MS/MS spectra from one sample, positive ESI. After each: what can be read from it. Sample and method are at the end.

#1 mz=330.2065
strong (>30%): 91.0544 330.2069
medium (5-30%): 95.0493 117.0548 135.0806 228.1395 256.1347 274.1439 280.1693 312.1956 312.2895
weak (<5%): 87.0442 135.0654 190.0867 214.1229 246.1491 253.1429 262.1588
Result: Ion formula C20H28NO3+; adduct and structure open. Elutes at 458 s.
Assigned peaks: 330.2069 = precursor; 312.1956 = C20H26NO2+; 280.1693 = C19H22NO+; 274.1439 = C16H20NO3+; 262.1588 = C19H20N+; 246.1491 = C15H20NO2+; 228.1395 = C15H18NO+; 214.1229 = C14H16NO+; 190.0867 = C11H12NO2+; 135.0806 = C9H11O+; 117.0548 = C5H9O3+; 95.0493 = C6H7O+; 91.0544 = C7H7+; 87.0442 = C4H7O2+

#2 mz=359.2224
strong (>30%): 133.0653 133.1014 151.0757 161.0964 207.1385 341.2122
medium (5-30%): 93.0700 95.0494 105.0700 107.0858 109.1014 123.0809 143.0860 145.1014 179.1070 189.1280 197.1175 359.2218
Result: Ion formula C22H31O4+; adduct and structure open. Elutes at 522 s.
Assigned peaks: 359.2218 = precursor; 341.2122 = C22H29O3+; 207.1385 = C13H19O2+; 197.1175 = C11H17O3+; 189.1280 = C13H17O+; 179.1070 = C11H15O2+; 161.0964 = C11H13O+; 151.0757 = C9H11O2+; 145.1014 = C11H13+; 143.0860 = C11H11+; 133.1014 = C10H13+; 133.0653 = C9H9O+; 123.0809 = C8H11O+; 109.1014 = C8H13+; 107.0858 = C8H11+; 105.0700 = C8H9+; 95.0494 = C6H7O+; 93.0700 = C7H9+

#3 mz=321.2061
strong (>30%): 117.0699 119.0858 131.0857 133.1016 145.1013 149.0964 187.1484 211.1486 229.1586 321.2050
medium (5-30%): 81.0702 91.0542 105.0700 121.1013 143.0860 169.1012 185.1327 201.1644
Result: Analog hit: Verrucarol | CC1=CC2OC3CC(O)C(C)(C2(CO)CC1)C31CO1 | [M+H]+ | delta +54.0470 | +C4H6. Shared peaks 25, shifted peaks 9. Likely C19H28O4, observed as [M+H]+. The link is tentative. Elutes at 533 s.
Assigned peaks: 321.2050 = precursor; 229.1586 = C16H21O+; 211.1486 = C16H19+; 201.1644 = C15H21+; 187.1484 = C14H19+; 185.1327 = C14H17+; 169.1012 = C13H13+; 149.0964 = C10H13O+; 145.1013 = C11H13+; 143.0860 = C11H11+; 133.1016 = C10H13+; 131.0857 = C10H11+; 121.1013 = C9H13+; 119.0858 = C9H11+; 105.0700 = C8H9+; 91.0542 = C7H7+; 81.0702 = C6H9+

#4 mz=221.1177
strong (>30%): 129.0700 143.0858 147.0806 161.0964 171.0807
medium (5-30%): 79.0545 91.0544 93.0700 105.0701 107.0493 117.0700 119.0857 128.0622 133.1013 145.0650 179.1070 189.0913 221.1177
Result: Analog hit: Methyl jasmonate | CCC=CCC1C(=O)CCC1CC(=O)OC | [M+H]+ | delta -4.0313 | -H4. (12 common, 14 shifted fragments) Ion C13H17O3+, neutral C13H16O3. The link is tentative. Elutes at 488 s.
Assigned peaks: 221.1177 = precursor; 189.0913 = C12H13O2+; 171.0807 = C12H11O+; 161.0964 = C11H13O+; 147.0806 = C10H11O+; 145.0650 = C10H9O+; 143.0858 = C11H11+; 133.1013 = C10H13+; 129.0700 = C10H9+; 119.0857 = C9H11+; 117.0700 = C9H9+; 107.0493 = C7H7O+; 105.0701 = C8H9+; 93.0700 = C7H9+; 91.0544 = C7H7+; 79.0545 = C6H7+

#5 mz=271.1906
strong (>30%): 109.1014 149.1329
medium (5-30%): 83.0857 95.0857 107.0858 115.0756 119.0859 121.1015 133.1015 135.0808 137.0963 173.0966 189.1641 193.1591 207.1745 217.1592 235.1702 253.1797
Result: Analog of Verrucarol (CC1=CC2OC3CC(O)C(C)(C2(CO)CC1)C31CO1); mass difference +4.0313, +H4. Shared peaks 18, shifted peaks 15. So [M+H]+ of C15H26O4. The scaffold is a hypothesis. Elutes at 462 s.
Assigned peaks: 253.1797 = C15H25O3+; 235.1702 = C15H23O2+; 217.1592 = C15H21O+; 207.1745 = C14H23O+; 193.1591 = C13H21O+; 189.1641 = C14H21+; 173.0966 = C12H13O+; 149.1329 = C11H17+; 137.0963 = C9H13O+; 135.0808 = C9H11O+; 133.1015 = C10H13+; 121.1015 = C9H13+; 119.0859 = C9H11+; 109.1014 = C8H13+; 107.0858 = C8H11+; 95.0857 = C7H11+; 83.0857 = C6H11+

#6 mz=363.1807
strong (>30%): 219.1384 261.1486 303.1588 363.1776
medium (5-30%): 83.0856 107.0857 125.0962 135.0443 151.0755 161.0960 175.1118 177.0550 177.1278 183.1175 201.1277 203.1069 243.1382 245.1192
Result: Ion C20H27O6+, likely [M+H]+ of C20H26O6; structure open. Elutes at 537 s.
Assigned peaks: 363.1776 = precursor; 303.1588 = C18H23O4+; 261.1486 = C16H21O3+; 243.1382 = C16H19O2+; 219.1384 = C14H19O2+; 203.1069 = C13H15O2+; 201.1277 = C14H17O+; 183.1175 = C14H15+; 177.1278 = C12H17O+; 177.0550 = C10H9O3+; 175.1118 = C12H15O+; 161.0960 = C11H13O+; 151.0755 = C9H11O2+; 135.0443 = C8H7O2+; 125.0962 = C8H13O+; 107.0857 = C8H11+; 83.0856 = C6H11+

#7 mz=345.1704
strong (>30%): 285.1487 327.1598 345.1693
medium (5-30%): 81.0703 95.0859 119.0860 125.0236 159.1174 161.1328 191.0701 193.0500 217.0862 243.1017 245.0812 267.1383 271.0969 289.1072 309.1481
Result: Ion formula C20H25O5+; adduct and structure open. Elutes at 444 s.
Assigned peaks: 345.1693 = precursor; 327.1598 = C20H23O4+; 309.1481 = C20H21O3+; 289.1072 = C16H17O5+; 285.1487 = C18H21O3+; 271.0969 = C16H15O4+; 267.1383 = C18H19O2+; 245.0812 = C14H13O4+; 243.1017 = C15H15O3+; 217.0862 = C13H13O3+; 193.0500 = C10H9O4+; 191.0701 = C11H11O3+; 161.1328 = C12H17+; 159.1174 = C12H15+; 125.0236 = C6H5O3+; 119.0860 = C9H11+; 95.0859 = C7H11+; 81.0703 = C6H9+

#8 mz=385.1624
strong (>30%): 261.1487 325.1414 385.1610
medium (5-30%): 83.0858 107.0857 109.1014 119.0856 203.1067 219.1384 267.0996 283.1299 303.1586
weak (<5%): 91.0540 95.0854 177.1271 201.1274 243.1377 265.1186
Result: Ion C20H26NaO6+, likely [M+Na]+ of C20H26O6; structure open. Elutes at 536 s.
Assigned peaks: 385.1610 = precursor; 325.1414 = C18H22NaO4+; 303.1586 = C18H23O4+; 283.1299 = C16H20NaO3+; 267.0996 = C15H16NaO3+; 261.1487 = C16H21O3+; 243.1377 = C16H19O2+; 219.1384 = C14H19O2+; 203.1067 = C13H15O2+; 201.1274 = C14H17O+; 177.1271 = C12H17O+; 119.0856 = C9H11+; 109.1014 = C8H13+; 107.0857 = C8H11+; 95.0854 = C7H11+; 91.0540 = C7H7+; 83.0858 = C6H11+

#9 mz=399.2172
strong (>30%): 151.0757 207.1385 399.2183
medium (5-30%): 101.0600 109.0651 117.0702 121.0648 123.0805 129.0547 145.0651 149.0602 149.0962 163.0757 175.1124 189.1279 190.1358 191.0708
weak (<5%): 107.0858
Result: Ion formula C24H31O5+; adduct and structure open. Elutes at 443 s.
Assigned peaks: 399.2183 = precursor; 207.1385 = C13H19O2+; 191.0708 = C11H11O3+; 190.1358 = C13H18O+•; 189.1279 = C13H17O+; 175.1124 = C12H15O+; 163.0757 = C10H11O2+; 151.0757 = C9H11O2+; 149.0962 = C10H13O+; 149.0602 = C9H9O2+; 145.0651 = C10H9O+; 129.0547 = C6H9O3+; 123.0805 = C8H11O+; 121.0648 = C8H9O+; 117.0702 = C9H9+; 109.0651 = C7H9O+; 107.0858 = C8H11+; 101.0600 = C5H9O2+

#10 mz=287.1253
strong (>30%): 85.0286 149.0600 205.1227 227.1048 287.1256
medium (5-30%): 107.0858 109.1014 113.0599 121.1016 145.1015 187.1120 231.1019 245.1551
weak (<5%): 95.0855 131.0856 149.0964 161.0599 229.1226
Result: Ion formula C15H20NaO4+; adduct and structure open. This ion alone may not settle the call. Elutes at 520 s.
Assigned peaks: 287.1256 = precursor; 231.1019 = C14H15O3+; 229.1226 = C15H17O2+; 227.1048 = C13H16NaO2+; 205.1227 = C13H17O2+; 187.1120 = C13H15O+; 161.0599 = C10H9O2+; 149.0964 = C10H13O+; 149.0600 = C9H9O2+; 145.1015 = C11H13+; 131.0856 = C10H11+; 121.1016 = C9H13+; 113.0599 = C6H9O2+; 109.1014 = C8H13+; 107.0858 = C8H11+; 95.0855 = C7H11+; 85.0286 = C4H5O2+

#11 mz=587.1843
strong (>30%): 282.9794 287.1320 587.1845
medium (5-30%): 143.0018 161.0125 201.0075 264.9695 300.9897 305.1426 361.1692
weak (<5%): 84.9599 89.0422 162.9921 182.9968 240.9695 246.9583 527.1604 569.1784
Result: Unknown. Elutes at 518 s.

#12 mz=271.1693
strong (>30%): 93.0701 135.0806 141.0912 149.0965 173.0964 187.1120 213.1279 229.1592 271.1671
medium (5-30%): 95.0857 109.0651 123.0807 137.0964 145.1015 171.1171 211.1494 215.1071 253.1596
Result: Unknown. Elutes at 477 s.

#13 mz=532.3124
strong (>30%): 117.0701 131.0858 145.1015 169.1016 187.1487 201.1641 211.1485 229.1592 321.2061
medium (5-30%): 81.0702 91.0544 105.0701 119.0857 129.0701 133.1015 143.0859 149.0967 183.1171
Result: Ion C26H46NO10+, likely [M+NH4]+ of C26H42O10; structure open. Elutes at 522 s.
Assigned peaks: 321.2061 = C19H29O4+; 229.1592 = C16H21O+; 211.1485 = C16H19+; 201.1641 = C15H21+; 187.1487 = C14H19+; 183.1171 = C14H15+; 169.1016 = C13H13+; 149.0967 = C10H13O+; 145.1015 = C11H13+; 143.0859 = C11H11+; 133.1015 = C10H13+; 131.0858 = C10H11+; 129.0701 = C10H9+; 119.0857 = C9H11+; 117.0701 = C9H9+; 105.0701 = C8H9+; 91.0544 = C7H7+; 81.0702 = C6H9+

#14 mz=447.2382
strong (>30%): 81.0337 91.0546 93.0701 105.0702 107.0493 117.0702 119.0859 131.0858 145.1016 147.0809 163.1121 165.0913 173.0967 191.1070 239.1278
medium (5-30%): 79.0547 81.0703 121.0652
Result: Ion formula C25H35O7+; adduct and structure open. Elutes at 495 s.
Assigned peaks: 239.1278 = C13H19O4+; 191.1070 = C12H15O2+; 173.0967 = C12H13O+; 165.0913 = C10H13O2+; 163.1121 = C11H15O+; 147.0809 = C10H11O+; 145.1016 = C11H13+; 131.0858 = C10H11+; 121.0652 = C8H9O+; 119.0859 = C9H11+; 117.0702 = C9H9+; 107.0493 = C7H7O+; 105.0702 = C8H9+; 93.0701 = C7H9+; 91.0546 = C7H7+; 81.0703 = C6H9+; 81.0337 = C5H5O+; 79.0547 = C6H7+

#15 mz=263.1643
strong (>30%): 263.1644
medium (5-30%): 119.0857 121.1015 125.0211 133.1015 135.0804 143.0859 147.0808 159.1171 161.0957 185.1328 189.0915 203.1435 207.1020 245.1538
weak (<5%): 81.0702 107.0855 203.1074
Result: Ion formula C16H23O3+; adduct and structure open. Elutes at 493 s.
Assigned peaks: 263.1644 = precursor; 245.1538 = C16H21O2+; 207.1020 = C12H15O3+; 203.1435 = C14H19O+; 203.1074 = C13H15O2+; 189.0915 = C12H13O2+; 185.1328 = C14H17+; 161.0957 = C11H13O+; 159.1171 = C12H15+; 147.0808 = C10H11O+; 143.0859 = C11H11+; 135.0804 = C9H11O+; 133.1015 = C10H13+; 121.1015 = C9H13+; 119.0857 = C9H11+; 107.0855 = C8H11+; 81.0702 = C6H9+

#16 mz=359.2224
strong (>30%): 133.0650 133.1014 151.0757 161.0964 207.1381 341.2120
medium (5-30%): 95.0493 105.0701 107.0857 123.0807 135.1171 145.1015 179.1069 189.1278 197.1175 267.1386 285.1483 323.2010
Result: Ion formula C22H31O4+; adduct and structure open. Elutes at 502 s.
Assigned peaks: 341.2120 = C22H29O3+; 323.2010 = C22H27O2+; 285.1483 = C18H21O3+; 207.1381 = C13H19O2+; 197.1175 = C11H17O3+; 189.1278 = C13H17O+; 179.1069 = C11H15O2+; 161.0964 = C11H13O+; 151.0757 = C9H11O2+; 145.1015 = C11H13+; 135.1171 = C10H15+; 133.1014 = C10H13+; 133.0650 = C9H9O+; 123.0807 = C8H11O+; 107.0857 = C8H11+; 105.0701 = C8H9+; 95.0493 = C6H7O+

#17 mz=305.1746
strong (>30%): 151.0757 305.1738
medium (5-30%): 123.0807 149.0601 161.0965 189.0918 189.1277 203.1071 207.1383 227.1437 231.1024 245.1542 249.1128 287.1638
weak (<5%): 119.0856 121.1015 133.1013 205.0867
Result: Ion formula C18H25O4+; adduct and structure open. Elutes at 452 s.
Assigned peaks: 305.1738 = precursor; 287.1638 = C18H23O3+; 249.1128 = C14H17O4+; 245.1542 = C16H21O2+; 231.1024 = C14H15O3+; 227.1437 = C16H19O+; 207.1383 = C13H19O2+; 205.0867 = C12H13O3+; 203.1071 = C13H15O2+; 189.1277 = C13H17O+; 189.0918 = C12H13O2+; 161.0965 = C11H13O+; 151.0757 = C9H11O2+; 149.0601 = C9H9O2+; 133.1013 = C10H13+; 123.0807 = C8H11O+; 121.1015 = C9H13+; 119.0856 = C9H11+

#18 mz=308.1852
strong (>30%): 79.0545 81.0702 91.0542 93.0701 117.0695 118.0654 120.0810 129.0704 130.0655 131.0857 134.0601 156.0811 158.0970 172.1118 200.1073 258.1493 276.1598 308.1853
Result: Ion formula C17H26NO4+; adduct and structure open. Elutes at 504 s.
Assigned peaks: 308.1853 = precursor; 276.1598 = C16H22NO3+; 258.1493 = C16H20NO2+; 172.1118 = C12H14N+; 158.0970 = C11H12N+; 156.0811 = C11H10N+; 134.0601 = C8H8NO+; 131.0857 = C10H11+; 130.0655 = C9H8N+; 129.0704 = C10H9+; 120.0810 = C8H10N+; 118.0654 = C8H8N+; 117.0695 = C9H9+; 93.0701 = C7H9+; 91.0542 = C7H7+; 81.0702 = C6H9+; 79.0545 = C6H7+

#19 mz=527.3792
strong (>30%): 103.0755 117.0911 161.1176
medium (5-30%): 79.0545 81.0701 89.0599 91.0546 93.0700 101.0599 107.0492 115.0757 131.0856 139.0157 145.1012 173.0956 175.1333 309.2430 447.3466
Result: Ion C26H55O10+, likely [M+H]+ of C26H54O10; structure open. Elutes at 467 s.
Assigned peaks: 175.1333 = C9H19O3+; 173.0956 = C12H13O+; 161.1176 = C8H17O3+; 145.1012 = C11H13+; 131.0856 = C10H11+; 117.0911 = C6H13O2+; 115.0757 = C6H11O2+; 107.0492 = C7H7O+; 103.0755 = C5H11O2+; 101.0599 = C5H9O2+; 93.0700 = C7H9+; 91.0546 = C7H7+; 89.0599 = C4H9O2+; 81.0701 = C6H9+; 79.0545 = C6H7+

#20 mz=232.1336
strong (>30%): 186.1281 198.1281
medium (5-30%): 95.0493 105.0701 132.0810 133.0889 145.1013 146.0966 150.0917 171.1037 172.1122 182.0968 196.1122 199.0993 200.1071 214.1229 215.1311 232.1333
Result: Ion C14H18NO2+, likely [M+H]+ of C14H17NO2; structure open. Elutes at 456 s.
Assigned peaks: 232.1333 = precursor; 215.1311 = C14H17NO+•; 214.1229 = C14H16NO+; 200.1071 = C13H14NO+; 199.0993 = C13H13NO+•; 196.1122 = C14H14N+; 186.1281 = C13H16N+; 182.0968 = C13H12N+; 172.1122 = C12H14N+; 150.0917 = C9H12NO+; 146.0966 = C10H12N+; 145.1013 = C11H13+; 132.0810 = C9H10N+; 105.0701 = C8H9+; 95.0493 = C6H7O+

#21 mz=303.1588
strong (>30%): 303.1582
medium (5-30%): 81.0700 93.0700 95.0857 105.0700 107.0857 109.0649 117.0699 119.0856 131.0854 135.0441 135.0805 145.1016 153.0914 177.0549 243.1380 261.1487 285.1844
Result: Best ion formula, uncertain: C18H23O4+. Elutes at 531 s.
Assigned peaks: 303.1582 = precursor; 261.1487 = C16H21O3+; 243.1380 = C16H19O2+; 177.0549 = C10H9O3+; 153.0914 = C9H13O2+; 145.1016 = C11H13+; 135.0805 = C9H11O+; 135.0441 = C8H7O2+; 131.0854 = C10H11+; 119.0856 = C9H11+; 117.0699 = C9H9+; 109.0649 = C7H9O+; 107.0857 = C8H11+; 105.0700 = C8H9+; 95.0857 = C7H11+; 93.0700 = C7H9+; 81.0700 = C6H9+

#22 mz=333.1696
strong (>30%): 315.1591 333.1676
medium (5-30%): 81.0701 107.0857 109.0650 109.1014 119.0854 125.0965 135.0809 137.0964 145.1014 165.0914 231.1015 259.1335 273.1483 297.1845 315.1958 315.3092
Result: Unassigned. Elutes at 490 s.

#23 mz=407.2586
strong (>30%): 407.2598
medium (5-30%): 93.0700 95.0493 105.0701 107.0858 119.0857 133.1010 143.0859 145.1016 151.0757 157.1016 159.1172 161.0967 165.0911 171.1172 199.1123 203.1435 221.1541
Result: Best ion formula, uncertain: C27H35O3+. Elutes at 511 s.
Assigned peaks: 407.2598 = precursor; 221.1541 = C14H21O2+; 203.1435 = C14H19O+; 199.1123 = C14H15O+; 171.1172 = C13H15+; 165.0911 = C10H13O2+; 161.0967 = C11H13O+; 159.1172 = C12H15+; 157.1016 = C12H13+; 151.0757 = C9H11O2+; 145.1016 = C11H13+; 143.0859 = C11H11+; 133.1010 = C10H13+; 119.0857 = C9H11+; 107.0858 = C8H11+; 105.0701 = C8H9+; 95.0493 = C6H7O+; 93.0700 = C7H9+

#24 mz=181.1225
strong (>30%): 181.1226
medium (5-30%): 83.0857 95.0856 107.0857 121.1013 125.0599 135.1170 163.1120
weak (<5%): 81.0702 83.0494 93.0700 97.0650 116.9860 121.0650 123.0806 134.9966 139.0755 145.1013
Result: Ion formula C11H17O2+; adduct and structure open. Class: Benzofurans. Elutes at 476 s.
Assigned peaks: 181.1226 = precursor; 163.1120 = C11H15O+; 145.1013 = C11H13+; 139.0755 = C8H11O2+; 135.1170 = C10H15+; 125.0599 = C7H9O2+; 123.0806 = C8H11O+; 121.1013 = C9H13+; 121.0650 = C8H9O+; 107.0857 = C8H11+; 97.0650 = C6H9O+; 95.0856 = C7H11+; 93.0700 = C7H9+; 83.0857 = C6H11+; 83.0494 = C5H7O+; 81.0702 = C6H9+

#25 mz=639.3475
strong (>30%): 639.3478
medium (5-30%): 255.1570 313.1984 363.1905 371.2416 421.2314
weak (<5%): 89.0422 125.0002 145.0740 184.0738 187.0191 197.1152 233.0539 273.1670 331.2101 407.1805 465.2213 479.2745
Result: No annotation. Elutes at 510 s.

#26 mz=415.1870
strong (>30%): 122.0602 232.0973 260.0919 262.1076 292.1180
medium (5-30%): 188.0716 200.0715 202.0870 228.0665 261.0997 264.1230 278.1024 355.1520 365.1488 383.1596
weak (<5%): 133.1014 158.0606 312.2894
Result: Ion C22H27N2O6+, likely [M+H]+ of C22H26N2O6; structure open. Elutes at 503 s.
Assigned peaks: 383.1596 = C21H23N2O5+; 365.1488 = C21H21N2O4+; 292.1180 = C15H18NO5+; 278.1024 = C14H16NO5+; 264.1230 = C14H18NO4+; 262.1076 = C14H16NO4+; 261.0997 = C14H15NO4+•; 260.0919 = C14H14NO4+; 232.0973 = C13H14NO3+; 228.0665 = C13H10NO3+; 202.0870 = C12H12NO2+; 200.0715 = C12H10NO2+; 188.0716 = C11H10NO2+; 158.0606 = C10H8NO+; 133.1014 = C10H13+; 122.0602 = C7H8NO+

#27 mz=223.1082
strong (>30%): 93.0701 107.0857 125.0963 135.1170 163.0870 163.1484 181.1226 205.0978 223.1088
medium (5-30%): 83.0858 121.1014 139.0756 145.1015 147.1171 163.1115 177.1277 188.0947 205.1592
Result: Ion C11H15N2O3+, likely [M+H]+ of C11H14N2O3; structure open. Elutes at 474 s.
Assigned peaks: 223.1088 = precursor; 205.0978 = C11H13N2O2+; 188.0947 = C11H12N2O+•; 163.0870 = C9H11N2O+; 139.0756 = C8H11O2+; 135.1170 = C10H15+; 125.0963 = C8H13O+; 121.1014 = C9H13+; 107.0857 = C8H11+; 93.0701 = C7H9+; 83.0858 = C6H11+

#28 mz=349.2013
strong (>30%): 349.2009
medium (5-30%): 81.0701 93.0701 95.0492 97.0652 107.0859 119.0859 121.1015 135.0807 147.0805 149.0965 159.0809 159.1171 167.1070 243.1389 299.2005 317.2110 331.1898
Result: Ion formula C20H29O5+; adduct and structure open. Elutes at 459 s.
Assigned peaks: 349.2009 = precursor; 331.1898 = C20H27O4+; 243.1389 = C16H19O2+; 167.1070 = C10H15O2+; 159.1171 = C12H15+; 159.0809 = C11H11O+; 149.0965 = C10H13O+; 147.0805 = C10H11O+; 135.0807 = C9H11O+; 121.1015 = C9H13+; 119.0859 = C9H11+; 107.0859 = C8H11+; 97.0652 = C6H9O+; 95.0492 = C6H7O+; 93.0701 = C7H9+; 81.0701 = C6H9+

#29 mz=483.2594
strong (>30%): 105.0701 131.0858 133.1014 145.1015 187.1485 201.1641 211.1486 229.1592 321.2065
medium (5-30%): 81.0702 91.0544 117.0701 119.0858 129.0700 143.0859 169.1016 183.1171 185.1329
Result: Ion formula C25H39O9+; adduct and structure open. Elutes at 508 s.
Assigned peaks: 321.2065 = C19H29O4+; 229.1592 = C16H21O+; 211.1486 = C16H19+; 201.1641 = C15H21+; 187.1485 = C14H19+; 185.1329 = C14H17+; 183.1171 = C14H15+; 169.1016 = C13H13+; 145.1015 = C11H13+; 143.0859 = C11H11+; 133.1014 = C10H13+; 131.0858 = C10H11+; 129.0700 = C10H9+; 119.0858 = C9H11+; 117.0701 = C9H9+; 105.0701 = C8H9+; 91.0544 = C7H7+; 81.0702 = C6H9+

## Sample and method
Organism or sample type: Pseudo-nitzschia delicatissima
Instrument: Q-Exactive
Study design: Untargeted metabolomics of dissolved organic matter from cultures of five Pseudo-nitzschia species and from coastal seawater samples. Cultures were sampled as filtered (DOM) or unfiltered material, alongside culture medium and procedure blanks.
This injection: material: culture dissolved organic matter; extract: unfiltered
Title: Pseudonitzschia Metabolomes
